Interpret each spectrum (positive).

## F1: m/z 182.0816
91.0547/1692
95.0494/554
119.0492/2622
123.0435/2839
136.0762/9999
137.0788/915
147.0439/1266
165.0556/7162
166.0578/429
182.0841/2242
The ion is C9H12NO3+. It comes off at 0.5 min.
Fragment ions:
- m/z 165.0556 C9H9O3+ (loss of NH3)
- m/z 147.0439 C9H7O2+ (loss of H2O + NH3)
- m/z 136.0762 C8H10NO+ (loss of CH2O2)
- m/z 123.0435 C7H7O2+ (loss of C2H5NO)
- m/z 119.0492 C8H7O+ (loss of CH5NO2)
- m/z 95.0494 C6H7O+ (loss of C3H5NO2)
- m/z 91.0547 C7H7+ (loss of C2H5NO3)

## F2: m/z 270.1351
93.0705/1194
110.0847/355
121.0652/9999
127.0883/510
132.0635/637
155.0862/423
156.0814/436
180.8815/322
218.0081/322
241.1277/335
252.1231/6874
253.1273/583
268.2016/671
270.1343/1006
Likely formula C13H19NO5 ([M+H]+, ion C13H20NO5+). It comes off at 0.7 min.
Fragment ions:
- m/z 270.1343 precursor
- m/z 252.1231 C13H18NO4+ (loss of H2O)
- m/z 156.0814 C11H10N+
- m/z 155.0862 C12H11+
- m/z 121.0652 C8H9O+
- m/z 93.0705 C7H9+

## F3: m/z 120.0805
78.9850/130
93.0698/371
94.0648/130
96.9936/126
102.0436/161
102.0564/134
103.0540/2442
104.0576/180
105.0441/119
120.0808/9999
The ion is C8H10N+. It comes off at 0.8 min.
Fragment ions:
- m/z 120.0808 precursor
- m/z 103.0540 C8H7+ (loss of NH3)
- m/z 94.0648 C6H8N+ (loss of C2H2)
- m/z 93.0698 C7H9+ (loss of HCN)

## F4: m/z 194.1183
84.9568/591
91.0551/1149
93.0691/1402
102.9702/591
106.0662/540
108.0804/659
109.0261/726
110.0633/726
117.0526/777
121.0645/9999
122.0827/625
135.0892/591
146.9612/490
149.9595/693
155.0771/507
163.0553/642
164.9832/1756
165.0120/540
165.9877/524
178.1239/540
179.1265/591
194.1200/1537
The ion is C11H16NO2+. It comes off at 0.9 min.
Fragment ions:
- m/z 194.1200 precursor
- m/z 121.0645 C8H9O+ (loss of C3H7NO)
- m/z 108.0804 C7H10N+ (loss of C4H6O2)
- m/z 106.0662 C7H8N+ (loss of C4H8O2)
- m/z 93.0691 C7H9+
- m/z 91.0551 C7H7+

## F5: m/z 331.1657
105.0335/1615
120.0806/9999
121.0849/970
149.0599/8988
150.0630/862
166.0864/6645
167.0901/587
The ion is C18H23N2O4+. It comes off at 0.9 min.
Fragment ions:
- m/z 166.0864 C9H12NO2+
- m/z 149.0599 C9H9O2+
- m/z 120.0806 C8H10N+
- m/z 105.0335 C7H5O+

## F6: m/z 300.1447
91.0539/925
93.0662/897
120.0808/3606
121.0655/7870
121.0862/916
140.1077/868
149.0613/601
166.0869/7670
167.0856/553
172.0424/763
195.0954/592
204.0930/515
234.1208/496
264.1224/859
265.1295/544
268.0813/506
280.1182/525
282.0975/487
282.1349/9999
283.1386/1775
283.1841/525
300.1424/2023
Likely formula C14H21NO6 ([M+H]+, ion C14H22NO6+). It comes off at 1.1 min.
Fragment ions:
- m/z 300.1424 precursor
- m/z 282.1349 C14H20NO5+ (loss of H2O)
- m/z 264.1224 C14H18NO4+ (loss of 2 H2O)
- m/z 167.0856 C13H11+
- m/z 166.0869 C9H12NO2+
- m/z 140.1077 C8H14NO+
- m/z 121.0655 C8H9O+
- m/z 120.0808 C8H10N+
- m/z 91.0539 C7H7+

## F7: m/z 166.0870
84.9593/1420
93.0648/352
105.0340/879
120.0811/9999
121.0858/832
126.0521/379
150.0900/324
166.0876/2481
Likely formula C9H11NO2 ([M+H]+, ion C9H12NO2+). It comes off at 1.4 min.
Fragment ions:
- m/z 166.0876 precursor
- m/z 120.0811 C8H10N+ (loss of CH2O2)
- m/z 105.0340 C7H5O+ (loss of C2H7NO)

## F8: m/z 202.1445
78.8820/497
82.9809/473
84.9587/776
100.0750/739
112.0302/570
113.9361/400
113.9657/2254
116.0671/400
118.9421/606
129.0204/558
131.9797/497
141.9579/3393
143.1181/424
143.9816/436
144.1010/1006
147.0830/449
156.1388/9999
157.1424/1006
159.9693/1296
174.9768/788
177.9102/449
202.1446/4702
The ion is C10H20NO3+. Class: Carboxylic acids and derivatives. It comes off at 1.5 min.
Fragment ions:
- m/z 202.1446 precursor
- m/z 156.1388 C9H18NO+ (loss of CH2O2)
- m/z 100.0750 C5H10NO+

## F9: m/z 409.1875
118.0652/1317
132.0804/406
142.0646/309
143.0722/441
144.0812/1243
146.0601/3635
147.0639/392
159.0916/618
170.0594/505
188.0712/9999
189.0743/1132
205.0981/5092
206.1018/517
The ion is C22H25N4O4+. Class: Indoles and derivatives. It comes off at 2.5 min.
Fragment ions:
- m/z 205.0981 C11H13N2O2+
- m/z 188.0712 C11H10NO2+
- m/z 170.0594 C11H8NO+
- m/z 159.0916 C10H11N2+
- m/z 146.0601 C9H8NO+
- m/z 144.0812 C10H10N+
- m/z 132.0804 C9H10N+
- m/z 118.0652 C8H8N+

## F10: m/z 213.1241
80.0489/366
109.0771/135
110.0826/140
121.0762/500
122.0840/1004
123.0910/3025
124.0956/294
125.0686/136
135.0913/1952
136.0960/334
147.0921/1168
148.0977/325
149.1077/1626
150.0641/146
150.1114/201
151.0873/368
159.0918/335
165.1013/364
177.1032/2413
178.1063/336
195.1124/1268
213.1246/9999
Likely formula C10H16N2O3 ([M+H]+, ion C10H17N2O3+). It comes off at 2.5 min.
Candidates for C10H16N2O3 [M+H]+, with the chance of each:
- 4-(5,6-dimethylpyrazin-2-yl)butane-1,2,3-triol, Cc1ncc(CC(O)C(O)CO)nc1C, p=13%
- Cc1cnc(C)c(CC(O)C(O)CO)n1 (in silico), p=6%
- Cc1cnc(CC(O)C(O)CO)c(C)n1 (in silico), p=3%
- none of these, p=78%
Fragment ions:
- m/z 213.1246 precursor
- m/z 195.1124 C10H15N2O2+ (loss of H2O)
- m/z 177.1032 C10H13N2O+ (loss of 2 H2O)
- m/z 159.0918 C10H11N2+ (loss of 3 H2O)
- m/z 151.0873 C8H11N2O+ (loss of C2H6O2)
- m/z 149.1077 C9H13N2+ (loss of CH2O2 + H2O)
- m/z 147.0921 C9H11N2+ (loss of CH6O3)
- m/z 135.0913 C8H11N2+ (loss of C2H6O3)
- m/z 123.0910 C7H11N2+ (loss of C3H6O3)
- m/z 122.0840 C7H10N2+•
- m/z 121.0762 C7H9N2+ (loss of C3H8O3)
- m/z 109.0771 C6H9N2+
- m/z 80.0489 C5H6N+

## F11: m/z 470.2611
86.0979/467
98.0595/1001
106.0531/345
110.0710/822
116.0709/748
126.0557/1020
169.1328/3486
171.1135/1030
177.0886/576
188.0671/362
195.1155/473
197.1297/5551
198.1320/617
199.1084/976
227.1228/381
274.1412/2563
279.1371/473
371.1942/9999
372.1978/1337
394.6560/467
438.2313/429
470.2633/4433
Likely formula C21H35N5O7 ([M+H]+, ion C21H36N5O7+). It comes off at 2.5 min.
Candidates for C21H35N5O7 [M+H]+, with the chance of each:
- CC(C)C(N)C(=O)N1CCCC1C(=O)N1CCCC1C(=O)NC(C(=O)NCC(=O)O)C(C)O (in silico), p=19%
- none of these, p=81%
Fragment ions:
- m/z 470.2633 precursor
- m/z 199.1084 C9H15N2O3+
- m/z 171.1135 C8H15N2O2+
- m/z 126.0557 C6H8NO2+
- m/z 116.0709 C5H10NO2+
- m/z 110.0710 C5H8N3+
- m/z 98.0595 C5H8NO+

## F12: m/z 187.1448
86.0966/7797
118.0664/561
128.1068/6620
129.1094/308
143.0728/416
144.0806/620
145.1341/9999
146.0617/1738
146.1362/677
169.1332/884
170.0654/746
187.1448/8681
N-(5-acetamidopentyl)acetamide, C9H18N2O2, [M+H]+, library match (level 2). SMILES CC(=O)NCCCCCNC(C)=O. It comes off at 2.6 min.
Fragment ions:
- m/z 187.1448 precursor
- m/z 169.1332 C9H17N2O+ (loss of H2O)
- m/z 145.1341 C7H17N2O+ (loss of C2H2O)
- m/z 128.1068 C7H14NO+ (piece *CCCCCNC(C)=O)
- m/z 86.0966 C5H12N+

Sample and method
Organism or sample type: Homo sapiens
Mass spectrometer: maXis
Cesarean delivery: No
Clinical group: rotavirus vaccine responder
Extract: 90% ethanol
Material: stool
Treatment: antibiotic use: <1 month
Project: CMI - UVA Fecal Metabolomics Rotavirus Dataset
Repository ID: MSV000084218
